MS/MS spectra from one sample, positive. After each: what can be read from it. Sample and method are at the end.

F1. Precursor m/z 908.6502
m/z 71.0855 4% / 73.0648 3% / 85.1012 4% / 87.0440 20% (C4H7O2+) / 89.0596 100% (C4H9O2+) / 90.0630 2% / 107.0702 2% / 115.0753 2% / 117.0909 10% (C6H13O2+) / 130.0862 6% / 131.0702 6% (C6H11O3+) / 133.0858 68% / 134.0892 3% / 175.0964 5% (C8H15O4+) / 175.1327 3% / 177.1120 23% (C8H17O4+) / 219.1225 1% / 221.1380 4% (C10H21O5+) / 283.1750 2% / 309.1908 1% / 723.4362 7% (C32H67O17+) / 908.6525 5% (precursor)
Interpretation: Ion C44H94NO17+, likely [M+NH4]+ of C44H90O17; structure open. Likely class: Organooxygen compounds. Confidence 0.94. It comes off at 424 s.
Possible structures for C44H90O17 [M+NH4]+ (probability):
  CCCCCCCCCCCCOCCOCCOCCOCCOCCOCCOCCOCCOCCOCCOCCOCCOCCOCCOCCOCCO: 0.30
  not listed: 0.70

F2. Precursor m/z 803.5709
m/z 57.0701 22% (C4H9+) / 71.0855 21% (C5H11+) / 73.0648 11% (C4H9O+) / 85.1011 17% (C6H13+) / 87.0440 16% (C4H7O2+) / 89.0596 100% (C4H9O2+) / 90.0630 3% / 97.1011 3% / 99.1167 3% / 107.0703 2% / 111.1167 2% / 113.1323 2% / 117.0909 10% (C6H13O2+) / 130.0862 4% / 131.0702 4% (C6H11O3+) / 133.0858 48% / 161.1170 2% / 169.1950 2% / 175.0963 2% / 177.1120 15% (C8H17O4+) / 221.1382 2% / 257.2472 3%
Interpretation: Composition C40H83O15+; not identified further. Likely class: Organooxygen compounds. Confidence 0.92. It comes off at 430 s.

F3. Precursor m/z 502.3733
m/z 57.0702 15% (C4H9+) / 59.0494 6% (C3H7O+) / 71.0856 29% (C5H11+) / 85.1011 18% (C6H13+) / 87.0440 9% (C4H7O2+) / 89.0596 100% / 121.0647 40% (C8H9O+) / 130.0862 5% / 133.0859 66% / 135.0802 5% (C9H11O+) / 147.0804 9% (C10H11O+) / 149.0960 6% (C10H13O+) / 165.0909 32% (C10H13O2+) / 177.1121 20% / 209.1171 13% (C12H17O3+) / 247.2054 14% (C17H27O+) / 291.2317 24% / 335.2567 4% / 359.2061 41% (C18H31O7+) / 360.2092 4% / 485.3472 29% (C27H49O7+) / 486.3506 5%
Interpretation: Composition C27H52NO7+; not identified further. Likely class: Benzene and substituted derivatives. Confidence 1.00. It comes off at 434 s.

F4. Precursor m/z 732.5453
m/z 57.0701 24% (C4H9+) / 71.0855 22% (C5H11+) / 73.0648 9% (C4H9O+) / 85.1011 16% (C6H13+) / 87.0440 11% (C4H7O2+) / 89.0596 100% (C4H9O2+) / 90.0630 3% / 97.1011 3% / 99.1167 4% / 111.1168 3% / 117.0909 9% (C6H13O2+) / 130.0861 3% / 131.0703 4% / 133.0858 52% / 169.1947 2% / 175.0962 2% / 177.1120 19% (C8H17O4+) / 221.1382 4% / 257.2473 6% (C16H33O2+) / 301.2734 5% (C18H37O3+) / 715.5185 4% / 732.5461 4% (precursor)
Interpretation: Ion C36H78NO13+, likely [M+NH4]+ of C36H74O13; structure open. Likely class: Organooxygen compounds. Confidence 0.90. It comes off at 435 s.
Possible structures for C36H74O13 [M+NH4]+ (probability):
  CCCCCCCCCCCCOCCOCCOCCOCCOCCOCCOCCOCCOCCOCCOCCOCCO: 0.46
  not listed: 0.54

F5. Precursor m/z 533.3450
m/z 57.0701 1% (C4H9+) / 59.0494 3% (C3H7O+) / 69.0698 1% (C5H9+) / 71.0854 1% (C5H11+) / 81.0698 1% (C6H9+) / 83.0855 1% (C6H11+) / 85.1010 1% (C6H13+) / 87.0439 1% (C4H7O2+) / 89.0596 3% (C4H9O2+) / 95.0854 1% (C7H11+) / 97.1010 1% (C7H13+) / 101.0595 1% (C5H9O2+) / 109.1009 1% (C8H13+) / 123.1165 1% (C9H15+) / 227.1272 1% (C12H19O4+) / 474.3473 1% / 497.3459 1% / 533.3422 100% (precursor)
Interpretation: Ion C26H54KO8+, likely [M+K]+ of C26H54O8; structure open. Likely class: Organooxygen compounds. Another ion of the same compound would help confirm this. Confidence 0.91. It comes off at 438 s.

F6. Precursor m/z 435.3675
m/z 57.0701 26% (C4H9+) / 69.0699 3% / 71.0855 28% (C5H11+) / 73.0648 4% (C4H9O+) / 83.0855 4% / 85.1011 19% (C6H13+) / 87.0440 2% / 89.0596 100% / 90.0629 2% / 97.1011 4% / 99.1168 2% / 107.0702 3% / 111.1168 2% / 117.0908 2% / 130.0862 4% / 133.0858 43% / 134.0891 2% / 151.0963 3% / 177.1119 8% / 195.1227 3% / 239.1487 11% (C10H23O6+) / 435.3675 4% (precursor)
Interpretation: Composition C24H51O6+; not identified further. Likely class: Organooxygen compounds. Confidence 1.00. It comes off at 450 s.

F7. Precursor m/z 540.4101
m/z 57.0701 21% (C4H9+) / 59.0494 6% (C3H7O+) / 71.0856 24% (C5H11+) / 73.0648 6% (C4H9O+) / 85.1011 17% (C6H13+) / 87.0440 44% (C4H7O2+) / 89.0596 100% (C4H9O2+) / 97.1012 4% / 103.0389 40% (C4H7O3+) / 103.0753 4% / 117.0909 5% (C6H13O2+) / 130.0862 6% / 131.0703 7% (C6H11O3+) / 133.0858 63% / 147.0650 6% (C6H11O4+) / 175.0963 4% (C8H15O4+) / 177.1120 20% (C8H17O4+) / 227.2004 11% (C14H27O2+) / 285.2787 4% (C18H37O2+) / 327.2010 8% (C14H31O8+) / 341.1803 16% (C14H29O9+) / 523.4217 11%
Interpretation: Ion C27H58NO9+, likely [M+NH4]+ of C27H54O9; structure open. Likely class: Carboxylic acids and derivatives. Confidence 0.94. It comes off at 453 s.
Possible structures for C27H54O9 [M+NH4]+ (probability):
  CCCCCCCCCCCCCOCCOCCOCCOCCOCCOCCOCC(=O)O: 0.27
  CCCCCCCCCCCCCOC(=O)COCCOCCOCCOCCOCCOCCO (in silico): 0.03
  not listed: 0.70

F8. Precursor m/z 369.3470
m/z 57.0701 1% / 71.0855 2% / 81.0698 1% / 95.0854 2% / 114.0548 6% (C5H8NO2+) / 131.0814 11% (C5H11N2O2+) / 197.2010 32% (C12H25N2+) / 198.1851 100% (C12H24NO+) / 199.1884 7% / 215.2115 36% (C12H27N2O+) / 216.2149 3% / 369.3477 10% (precursor)
Interpretation: Ion C22H45N2O2+, likely [M+H]+ of C22H44N2O2; structure open. Confidence 0.98. It comes off at 455 s.
Possible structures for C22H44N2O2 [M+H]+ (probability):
  N-[2-(decanoylamino)ethyl]decanamide, CCCCCCCCCC(=O)NCCNC(=O)CCCCCCCCC: 0.35
  not listed: 0.65

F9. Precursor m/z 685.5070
m/z 57.0701 22% (C4H9+) / 59.0494 5% (C3H7O+) / 69.0699 3% / 71.0855 23% (C5H11+) / 73.0647 8% (C4H9O+) / 83.0854 3% / 85.1011 15% (C6H13+) / 87.0440 12% (C4H7O2+) / 89.0596 100% (C4H9O2+) / 90.0629 2% / 97.1011 4% (C7H13+) / 99.1167 2% / 107.0702 3% / 111.1168 2% / 117.0908 8% (C6H13O2+) / 130.0861 6% / 131.0701 3% / 133.0858 52% / 177.1119 15% (C8H17O4+) / 221.1380 2% / 255.2316 14% (C16H31O2+) / 271.2621 2%
Interpretation: Composition C35H73O12+; not identified further. Likely class: Organooxygen compounds. Confidence 0.99. It comes off at 458 s.

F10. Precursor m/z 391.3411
m/z 57.0701 39% (C4H9+) / 69.0699 4% / 71.0855 48% (C5H11+) / 73.0648 3% / 83.0854 3% / 85.1011 21% (C6H13+) / 87.0440 5% (C4H7O2+) / 89.0596 100% / 97.1011 4% (C7H13+) / 103.0388 3% / 107.0702 9% (C4H11O3+) / 115.0752 4% / 130.0862 7% / 133.0858 38% / 149.0232 94% / 150.0266 5% / 151.0963 7% (C6H15O4+) / 163.0964 4% / 167.0337 12% / 177.1121 8% / 195.1226 27% (C8H19O5+) / 391.3414 9% (precursor)
Interpretation: Ion C22H47O5+, likely [M+H]+ of C22H46O5; structure open. Likely class: Organooxygen compounds. Confidence 0.97. It comes off at 459 s.
Possible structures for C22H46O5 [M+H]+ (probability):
  2-[2-[2-(2-tetradecoxyethoxy)ethoxy]ethoxy]ethanol, CCCCCCCCCCCCCCOCCOCCOCCOCCO: 0.46
  not listed: 0.54

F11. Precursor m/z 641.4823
m/z 57.0701 24% (C4H9+) / 59.0493 3% / 69.0699 3% / 71.0855 24% (C5H11+) / 73.0647 8% (C4H9O+) / 85.1011 16% (C6H13+) / 86.0963 3% / 87.0440 10% (C4H7O2+) / 89.0596 100% (C4H9O2+) / 97.1012 3% / 100.1120 12% / 101.1153 3% / 107.0702 2% / 111.1168 3% / 117.0909 6% (C6H13O2+) / 130.0862 7% / 131.0701 3% / 133.0858 53% / 177.1120 16% (C8H17O4+) / 221.1377 2% / 255.2315 13% (C16H31O2+) / 613.4421 3%
Interpretation: Composition C33H69O11+; not identified further. Likely class: Organooxygen compounds. Confidence 0.99. It comes off at 460 s.

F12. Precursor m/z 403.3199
m/z 57.0701 16% (C4H9+) / 71.0855 16% (C5H11+) / 81.0698 100% (C6H9+) / 83.0854 17% (C6H11+) / 93.0698 20% (C7H9+) / 95.0854 52% (C7H11+) / 97.1011 12% (C7H13+) / 107.0854 20% (C8H11+) / 109.1011 24% (C8H13+) / 121.1010 29% (C9H13+) / 133.1009 12% / 135.1166 53% (C10H15+) / 149.1323 23% (C11H17+) / 163.1479 37% (C12H19+) / 191.1792 11% (C14H23+) / 245.2261 13% (C18H29+) / 247.2417 95% (C18H31+) / 339.3041 30% (C25H39+) / 357.3147 35% (C25H41O+) / 367.2992 11% (C26H39O+) / 385.3098 26% (C26H41O2+) / 403.3204 48% (precursor)
Interpretation: Composition C26H43O3+; not identified further. Confidence 1.00. It comes off at 460 s.

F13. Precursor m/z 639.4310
m/z 58.0653 2% / 72.0807 12% (C4H10N+) / 86.0963 22% (C5H12N+) / 100.1119 100% (C6H14N+) / 101.1152 3% / 146.1173 5% (C7H16NO2+) / 154.1224 3% / 172.1328 4% (C9H18NO2+) / 200.1643 3% / 214.1435 2% / 228.1591 17% (C12H22NO3+) / 285.2167 12% (C15H29N2O3+) / 299.2323 25% (C16H31N2O3+) / 300.2356 3% / 327.2272 28% (C17H31N2O4+) / 328.2322 2% / 395.2534 3% / 440.3109 4% (C23H42N3O5+) / 458.3216 7% (C23H44N3O6+) / 611.4363 32% (C32H59N4O7+) / 612.4396 6% / 639.4319 17% (precursor)
Interpretation: Ion C33H59N4O8+, likely [M+H]+ of C33H58N4O8; structure open. Likely class: Peptidomimetics. Confidence 0.99. It comes off at 461 s.
Possible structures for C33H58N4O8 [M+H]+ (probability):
  Sporidesmolide-I, CC(C)CC1N=C(O)C(C(C)C)N=C(O)C(C(C)C)OC(=O)C(CC(C)C)N(C)C(=O)C(C(C)C)N=C(O)C(C(C)C)OC1=O: 0.30
  CC(C)CC1NC(=O)C(C(C)C)NC(=O)CC(C)COC(=O)C(CC(C)C)N(C)C(=O)C(C(C)C)NC(=O)C(C(C)C)OC1=O: 0.15
  not listed: 0.55

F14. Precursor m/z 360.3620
m/z 58.0653 14% (C3H8N+) / 89.0596 1% / 91.0541 36% (C7H7+) / 92.0575 2% / 255.2319 1% / 268.2994 21% (C18H38N+) / 269.3029 3% / 360.3618 100% (precursor)
Interpretation: Composition C25H46N+; not identified further. Likely class: Benzene and substituted derivatives. Confidence 1.00. It comes off at 463 s.

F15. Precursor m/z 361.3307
m/z 57.0701 26% (C4H9+) / 58.0654 3% / 69.0699 2% / 71.0855 26% (C5H11+) / 73.0648 2% / 83.0855 2% / 85.1011 17% (C6H13+) / 87.0439 1% / 89.0596 100% / 90.0629 2% / 91.0541 7% (C7H7+) / 97.1011 3% / 99.1167 2% / 107.0702 7% (C4H11O3+) / 111.1168 1% / 130.0862 8% / 133.0858 19% / 151.0963 37% (C6H15O4+) / 152.0998 2% / 268.2996 3%
Interpretation: Composition C21H45O4+; not identified further. Likely class: Organooxygen compounds. Possibly formed in the source. Confidence 0.99. It comes off at 472 s.

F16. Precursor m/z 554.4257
m/z 57.0702 12% (C4H9+) / 59.0494 5% (C3H7O+) / 71.0855 12% (C5H11+) / 85.1011 10% (C6H13+) / 87.0440 100% (C4H7O2+) / 89.0596 41% (C4H9O2+) / 101.0597 3% / 103.0389 30% (C4H7O3+) / 103.0752 2% / 130.0862 3% / 131.0703 6% (C6H11O3+) / 133.0858 27% / 147.0650 4% (C6H11O4+) / 175.0964 3% / 177.1120 9% (C8H17O4+) / 191.0915 3% / 207.1222 2% / 219.1227 3% / 235.1177 3% / 327.2013 3% / 341.1803 13% (C14H29O9+) / 554.4319 5% (precursor)
Interpretation: Ion C28H60NO9+, likely [M+NH4]+ of C28H56O9; structure open. Likely class: Carboxylic acids and derivatives. Confidence 0.91. It comes off at 475 s.

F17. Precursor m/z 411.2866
m/z 55.0545 20% (C4H7+) / 57.0701 46% (C4H9+) / 59.0494 4% (C3H7O+) / 67.0542 1% / 71.0855 4% / 81.0698 2% / 83.0855 25% (C6H11+) / 89.0596 2% / 95.0854 3% / 98.9841 11% / 101.0961 42% (C6H13O+) / 102.0991 2% / 109.1010 3% / 124.9997 4% / 142.1226 4% / 143.0103 12% (C7H4NaO2+) / 199.0729 100% (C11H12NaO2+) / 200.0761 4% / 225.0889 2% / 243.0989 2% / 299.1614 70% (C17H24NaO3+) / 300.1653 6%
Interpretation: Composition C25H40NaO3+; not identified further. Another ion of the same compound would help confirm this. Confidence 0.91. It comes off at 476 s.

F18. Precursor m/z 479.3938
m/z 57.0701 5% (C4H9+) / 59.0494 2% / 71.0855 5% (C5H11+) / 73.0648 1% / 85.1012 3% / 87.0440 2% / 89.0596 100% / 90.0630 2% / 107.0703 2% / 130.0862 3% / 133.0858 57% / 134.0892 2% / 151.0961 1% / 177.1120 16% / 195.1227 3% / 239.1487 3% / 283.1748 25% (C12H27O7+) / 284.1783 2%
Interpretation: Ion C26H55O7+, likely [M+H]+ of C26H54O7; structure open. Likely class: Organooxygen compounds. Confidence 0.98. It comes off at 477 s.
Possible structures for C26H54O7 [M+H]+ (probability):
  3,6,9,12,15,18-Hexaoxadotriacontan-1-ol, CCCCCCCCCCCCCCOCCOCCOCCOCCOCCOCCO: 0.29
  CCCCCCCCCCCCC(C)OCCOCCOCCOCCOCCOCCO (in silico): 0.05
  not listed: 0.66

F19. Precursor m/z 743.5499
m/z 57.0702 22% (C4H9+) / 59.0494 7% (C3H7O+) / 69.0700 3% / 71.0855 25% (C5H11+) / 73.0647 9% (C4H9O+) / 83.0854 4% / 85.1011 18% (C6H13+) / 87.0440 17% (C4H7O2+) / 89.0596 100% (C4H9O2+) / 90.0629 2% / 97.1012 4% (C7H13+) / 99.1168 2% / 107.0703 3% / 111.1167 2% / 115.0753 4% / 117.0910 10% (C6H13O2+) / 130.0862 9% / 131.0703 4% / 133.0858 53% / 177.1120 16% (C8H17O4+) / 221.1382 2% / 285.2783 3%
Interpretation: Composition C38H79O13+; not identified further. Likely class: Organooxygen compounds. Confidence 0.98. It comes off at 480 s.

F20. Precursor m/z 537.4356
m/z 57.0702 28% (C4H9+) / 59.0494 12% (C3H7O+) / 69.0699 3% / 71.0856 31% (C5H11+) / 73.0648 6% (C4H9O+) / 83.0855 4% (C6H11+) / 85.1012 21% (C6H13+) / 87.0440 15% (C4H7O2+) / 89.0597 100% / 97.1012 6% (C7H13+) / 99.1167 3% / 107.0703 3% / 111.1168 3% / 117.0909 6% (C6H13O2+) / 130.0862 7% / 133.0859 48% / 157.0859 6% (C8H13O3+) / 177.1121 12% / 327.2011 4% / 417.2502 5% / 457.3487 2% / 458.2797 2%
Interpretation: Ion C29H61O8+, likely [M+H]+ of C29H60O8; structure open. Likely class: Organooxygen compounds. Confidence 0.97. It comes off at 487 s.
Possible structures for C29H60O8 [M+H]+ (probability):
  CCCCCCCCCCCCCCCOCCOCCOCCOCCOCCOCCOCCO: 0.47
  CC(C)CCCC(C)CCCC(C)CCOCCOCCOCCOCCOCCOCCOCCO: 0.04
  not listed: 0.49

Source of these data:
Source given for the study: built environment
MS platform: Q Exactive
Method: C18 positive ESI Q Exactive Plus
Setting: research building
Extract: 50% ethanol
Surface location: elevatorFloor
Material: linoleum surface swab
Dataset: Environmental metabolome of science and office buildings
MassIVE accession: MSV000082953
